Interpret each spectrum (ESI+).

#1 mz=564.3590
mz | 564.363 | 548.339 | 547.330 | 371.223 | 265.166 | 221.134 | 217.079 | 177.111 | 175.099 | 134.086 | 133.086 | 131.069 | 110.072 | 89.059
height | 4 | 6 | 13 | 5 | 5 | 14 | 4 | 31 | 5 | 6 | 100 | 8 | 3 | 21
ion | precursor | - | C24H51O13+ | - | - | - | - | C8H17O4+ | - | - | C6H13O3+ | C6H11O3+ | - | C4H9O2+
Assignment: Level 3: C24H50O13 | [M+NH4]+ | dodecaethylene glycol or isomer | OCCOCCOCCOCCOCCOCCOCCOCCOCCOCCOCCOCCO. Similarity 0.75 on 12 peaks. Retention time: 3.3 min.

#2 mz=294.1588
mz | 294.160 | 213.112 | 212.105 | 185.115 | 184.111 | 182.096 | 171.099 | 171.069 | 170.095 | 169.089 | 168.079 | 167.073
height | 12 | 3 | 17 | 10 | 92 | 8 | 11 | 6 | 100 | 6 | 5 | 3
ion | precursor | - | C14H14NO+ from *CC1CCc2c(c3ccccc3n2C)C1=O | - | C13H14N+ | C13H12N+ | - | - | C12H12N+ | - | C12H10N+ | -
Assignment: [M+H]+ of ondansetron (C18H19N3O); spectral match. c1ccc2c(c1)c1c(n2C)CCC(Cn2ccnc2C)C1=O. Retention time: 3.4 min.

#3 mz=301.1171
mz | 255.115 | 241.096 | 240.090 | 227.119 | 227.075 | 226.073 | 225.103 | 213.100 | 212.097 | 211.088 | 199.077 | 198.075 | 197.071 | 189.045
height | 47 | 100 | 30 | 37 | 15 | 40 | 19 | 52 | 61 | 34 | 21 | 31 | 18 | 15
ion | C15H15N2O2+ | C14H13N2O2+ | - | C14H15N2O+ | - | - | C14H13N2O+ | C13H13N2O+ | - | C13H11N2O+ | - | C9H12NO4+ | C12H9N2O+ | -
Assignment: Likely formula C16H16N2O4 ([M+H]+, ion C16H17N2O4+). (p = 0.92). Retention time: 3.9 min.

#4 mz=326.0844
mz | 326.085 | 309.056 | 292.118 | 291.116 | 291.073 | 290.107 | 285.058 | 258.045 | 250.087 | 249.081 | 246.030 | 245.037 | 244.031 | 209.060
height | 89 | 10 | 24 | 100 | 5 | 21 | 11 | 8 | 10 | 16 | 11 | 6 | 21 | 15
ion | precursor | C18H11ClFN2+ | - | - | - | C18H13FN3+ | C16H11ClFN2+ | C15H10ClFN+ | - | C16H10FN2+ | - | - | C14H8ClFN+ | -
Assignment: [M+H]+ of Midazolam (C18H13ClFN3); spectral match. Cc1ncc2n1-c1ccc(Cl)cc1C(c1ccccc1F)=NC2. Retention time: 4.0 min.

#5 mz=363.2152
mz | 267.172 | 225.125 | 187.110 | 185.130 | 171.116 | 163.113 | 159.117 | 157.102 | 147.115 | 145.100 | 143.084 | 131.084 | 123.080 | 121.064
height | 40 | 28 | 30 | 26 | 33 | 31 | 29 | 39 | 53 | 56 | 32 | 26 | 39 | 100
ion | C19H23O+ | - | C13H15O+ | C14H17+ | C13H15+ | C11H15O+ | C12H15+ | C12H13+ | C11H15+ | C11H13+ | C11H11+ | C10H11+ | C8H11O+ | C8H9O+
Assignment: Hydrocortisone, C21H30O5, [M+H]+, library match (level 2). SMILES CC12CCC(=O)C=C1CCC1C2C(O)CC2(C)C1CCC2(O)C(=O)CO. Belongs to Lipids and lipid-like molecules > Steroids and steroid derivatives. Retention time: 4.1 min.

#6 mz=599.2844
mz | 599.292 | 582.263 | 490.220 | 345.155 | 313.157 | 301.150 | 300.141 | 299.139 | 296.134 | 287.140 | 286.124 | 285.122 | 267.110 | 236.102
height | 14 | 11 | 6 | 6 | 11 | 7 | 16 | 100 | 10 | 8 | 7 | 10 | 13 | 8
ion | - | C34H36N3O6+ | C29H32NO6+ | - | C23H21O+ | C12H21N4O5+ | - | - | - | - | C20H16NO+ | C16H17N2O3+ | - | C11H14N3O3+
Assignment: Likely formula C34H38N4O6 ([M+H]+, ion C34H39N4O6+). Likely class: Tetrapyrroles and derivatives. (p = 0.94). Retention time: 4.7 min.

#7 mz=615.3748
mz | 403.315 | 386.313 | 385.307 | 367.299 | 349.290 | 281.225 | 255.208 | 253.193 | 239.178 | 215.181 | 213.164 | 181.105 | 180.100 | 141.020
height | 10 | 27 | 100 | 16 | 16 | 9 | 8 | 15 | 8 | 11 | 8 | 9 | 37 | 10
ion | C26H43O3+ | - | C26H41O2+ | - | C19H41O5+ | C21H29+ | C19H27+ | C19H25+ | C18H23+ | C16H23+ | C16H21+ | - | - | C6H5O4+
Assignment: Likely formula C32H54O11 ([M+H]+, ion C32H55O11+). Likely class: Steroids and steroid derivatives. (p = 0.91). Retention time: 4.7 min.

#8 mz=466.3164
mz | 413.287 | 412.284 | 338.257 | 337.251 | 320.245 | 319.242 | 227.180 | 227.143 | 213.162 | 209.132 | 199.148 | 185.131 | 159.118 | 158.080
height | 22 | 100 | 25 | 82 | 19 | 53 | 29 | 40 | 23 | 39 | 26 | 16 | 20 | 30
ion | - | C26H38NO3+ | - | C24H33O+ | - | C24H31+ | C17H23+ | C16H19O+ | C16H21+ | C16H17+ | C15H19+ | C14H17+ | C12H15+ | C7H12NO3+ from *C(C)CCC(=O)NCC(=O)O
Assignment: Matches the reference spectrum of glycocholic acid. Formula C26H43NO6, ion [M+H]+, structure C1CC2(C)C(CC1O)CC(O)C1C2CC(O)C2(C)C(C(C)CCC(=O)NCC(=O)O)CCC12. Retention time: 4.8 min.

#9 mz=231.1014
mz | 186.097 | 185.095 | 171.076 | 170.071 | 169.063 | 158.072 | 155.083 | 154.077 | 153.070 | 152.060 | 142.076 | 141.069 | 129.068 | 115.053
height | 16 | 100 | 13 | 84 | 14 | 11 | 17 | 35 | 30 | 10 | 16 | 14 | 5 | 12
ion | - | C13H13O+ | - | - | C12H9O+ | - | C12H11+ | - | C12H9+ | - | - | C11H9+ | C10H9+ | C9H7+
Assignment: Likely formula C14H14O3 ([M+H]+, ion C14H15O3+). Likely class: Naphthalenes. (p = 0.97). Retention time: 5.0 min.

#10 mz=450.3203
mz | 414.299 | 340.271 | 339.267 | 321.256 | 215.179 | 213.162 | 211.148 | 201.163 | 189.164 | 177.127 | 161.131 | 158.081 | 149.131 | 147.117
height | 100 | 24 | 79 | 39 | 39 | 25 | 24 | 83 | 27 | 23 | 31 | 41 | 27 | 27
ion | C26H40NO3+ | - | C24H35O+ | C24H33+ | C16H23+ | C16H21+ | C16H19+ | C15H21+ | C14H21+ | C12H17O+ | C12H17+ | C7H12NO3+ | C11H17+ | C11H15+
Assignment: Tentative: Glycoursodeoxycholic acid (C26H43NO5, [M+H]+), CC(CCC(=O)NCC(=O)O)C1CCC2C3C(O)CC4CC(O)CCC4(C)C3CCC12C, or a close isomer. Ambiguous: glycodeoxycholic acid (CC(CCC(=O)NCC(=O)O)C1CCC2C3CCC4CC(O)CCC4(C)C3CC(O)C12C) fits too. Retention time: 5.3 min.

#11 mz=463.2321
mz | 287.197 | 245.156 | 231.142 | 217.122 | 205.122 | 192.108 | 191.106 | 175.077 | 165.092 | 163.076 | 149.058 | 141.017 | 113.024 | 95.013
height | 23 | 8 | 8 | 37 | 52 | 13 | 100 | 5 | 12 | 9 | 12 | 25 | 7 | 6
ion | C19H27O2+ | - | - | C14H17O2+ | C13H17O2+ | - | C12H15O2+ | C11H11O2+ | C10H13O2+ | C10H11O2+ | C9H9O2+ | C6H5O4+ | C5H5O3+ | C5H3O2+
Assignment: Ion formula C25H35O8+; adduct and structure open. (p = 0.98). Retention time: 5.4 min.

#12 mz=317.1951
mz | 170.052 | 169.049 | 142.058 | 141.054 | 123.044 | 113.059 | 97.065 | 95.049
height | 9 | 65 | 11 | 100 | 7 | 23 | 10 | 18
ion | - | C8H9O4+ | - | C7H9O3+ | C7H7O2+ | C6H9O2+ | C6H9O+ | C6H7O+
Assignment: Likely formula C16H28O6 ([M+H]+, ion C16H29O6+). (p = 0.98). Retention time: 5.8 min.

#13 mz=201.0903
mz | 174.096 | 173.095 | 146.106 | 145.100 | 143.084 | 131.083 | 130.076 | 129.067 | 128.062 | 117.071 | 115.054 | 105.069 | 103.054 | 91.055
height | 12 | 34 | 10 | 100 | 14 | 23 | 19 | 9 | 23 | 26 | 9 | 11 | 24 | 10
ion | - | C12H13O+ | - | C11H13+ | C11H11+ | - | - | - | - | C9H9+ | C9H7+ | C8H9+ | C8H7+ | C7H7+
Assignment: Ion formula C13H13O2+; adduct and structure open. (p = 0.99). Retention time: 6.0 min.

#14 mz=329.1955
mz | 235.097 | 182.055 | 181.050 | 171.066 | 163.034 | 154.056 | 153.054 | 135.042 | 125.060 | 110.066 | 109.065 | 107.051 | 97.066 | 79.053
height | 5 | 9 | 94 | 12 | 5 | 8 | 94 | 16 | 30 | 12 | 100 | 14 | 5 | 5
ion | - | - | C9H9O4+ | C8H11O4+ | - | - | C8H9O3+ | C8H7O2+ | C7H9O2+ | - | C7H9O+ | - | C6H9O+ | C6H7+
Assignment: Likely formula C17H28O6 ([M+H]+, ion C17H29O6+). Likely class: Carboxylic acids and derivatives. (p = 0.98). Retention time: 6.0 min.
Chance of each structure for C17H28O6 [M+H]+: 3,5-bis(butoxycarbonyl)cyclohexane-1-carboxylic acid, CCCCOC(=O)C1CC(C(=O)O)CC(C(=O)OCCCC)C1 (0.08) | CC(C)COC(=O)C1CCCC(C(=O)O)C1C(=O)OCC(C)C (0.06) | 2,3-bis(butoxycarbonyl)cyclohexane-1-carboxylic acid, CCCCOC(=O)C1CCCC(C(=O)O)C1C(=O)OCCCC (0.06) | 2,6-bis(butoxycarbonyl)cyclohexane-1-carboxylic acid, CCCCOC(=O)C1CCCC(C(=O)OCCCC)C1C(=O)O (0.05) | 3,4-bis(butoxycarbonyl)cyclohexane-1-carboxylic acid, CCCCOC(=O)C1CCC(C(=O)O)CC1C(=O)OCCCC (0.05) | other (0.70)

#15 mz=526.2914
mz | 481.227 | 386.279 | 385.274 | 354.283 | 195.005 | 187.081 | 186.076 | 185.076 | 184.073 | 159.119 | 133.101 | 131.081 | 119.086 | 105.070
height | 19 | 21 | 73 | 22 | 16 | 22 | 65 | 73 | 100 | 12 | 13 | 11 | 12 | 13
ion | - | - | C25H37O3+ | - | C5H8O6P+ | - | C8H12NO4+ | - | C5H15NO4P+ | - | C10H13+ | - | C9H11+ | C8H9+
Assignment: Ion formula C27H45NO7P+; adduct and structure open. Likely class: Glycerophospholipids. (p = 1.00). Retention time: 6.2 min.

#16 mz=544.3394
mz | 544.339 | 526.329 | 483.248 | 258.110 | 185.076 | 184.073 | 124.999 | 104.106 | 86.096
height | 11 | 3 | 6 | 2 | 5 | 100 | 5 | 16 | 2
ion | precursor | - | - | - | - | C5H15NO4P+ | C2H6O4P+ | C5H14NO+ | -
Assignment: Lipid: LPC 20:4 (C28H50NO7P, [M+H]+). Retention time: 6.3 min.

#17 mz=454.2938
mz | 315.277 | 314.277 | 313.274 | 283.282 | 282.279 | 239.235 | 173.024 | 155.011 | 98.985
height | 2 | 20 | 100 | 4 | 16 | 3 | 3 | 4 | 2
ion | - | - | C19H37O3+ | - | C18H36NO+ | - | - | - | -
Assignment: Fragments are those of a lysophosphatidylethanolamine. Mass fits LPE 16:0, C21H44NO7P, as [M+H]+. Retention time: 6.4 min.

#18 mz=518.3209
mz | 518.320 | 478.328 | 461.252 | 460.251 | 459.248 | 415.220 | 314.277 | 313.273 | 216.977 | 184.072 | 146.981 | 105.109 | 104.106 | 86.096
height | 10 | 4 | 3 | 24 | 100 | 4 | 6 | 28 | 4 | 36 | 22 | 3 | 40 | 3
ion | precursor | - | - | - | C21H41NaO7P+ | C19H37NaO6P+ | - | C19H37O3+ | - | - | C2H5NaO4P+ | - | C5H14NO+ | C5H12N+
Assignment: C24H50NO7P, [M+Na]+: LPC 16:0 or an isomer (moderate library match). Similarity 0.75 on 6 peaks. Retention time: 6.6 min.

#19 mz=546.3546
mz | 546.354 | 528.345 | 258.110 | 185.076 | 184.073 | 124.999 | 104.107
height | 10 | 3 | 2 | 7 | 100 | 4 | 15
ion | precursor | - | - | - | C5H15NO4P+ | C2H6O4P+ | C5H14NO+
Assignment: [M+H]+ of LPC 20:3, C28H52NO7P (rule-based lipid annotation). Retention time: 6.6 min.

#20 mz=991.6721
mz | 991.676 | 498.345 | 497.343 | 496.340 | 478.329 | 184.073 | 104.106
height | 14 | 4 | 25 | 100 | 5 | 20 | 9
ion | precursor | - | - | - | - | C5H15NO4P+ | C5H14NO+
Assignment: Ion formula C48H101N2O14P2+; adduct and structure open. Likely class: Glycerophospholipids. (p = 0.98). Retention time: 6.6 min.

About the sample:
Organism: Homo sapiens
Acquired on: maXis
Sample metadata: material: plasma
Study: S aureus infection biomarkers
Keywords: GNPS, Metabolomics, plasma, human
Repository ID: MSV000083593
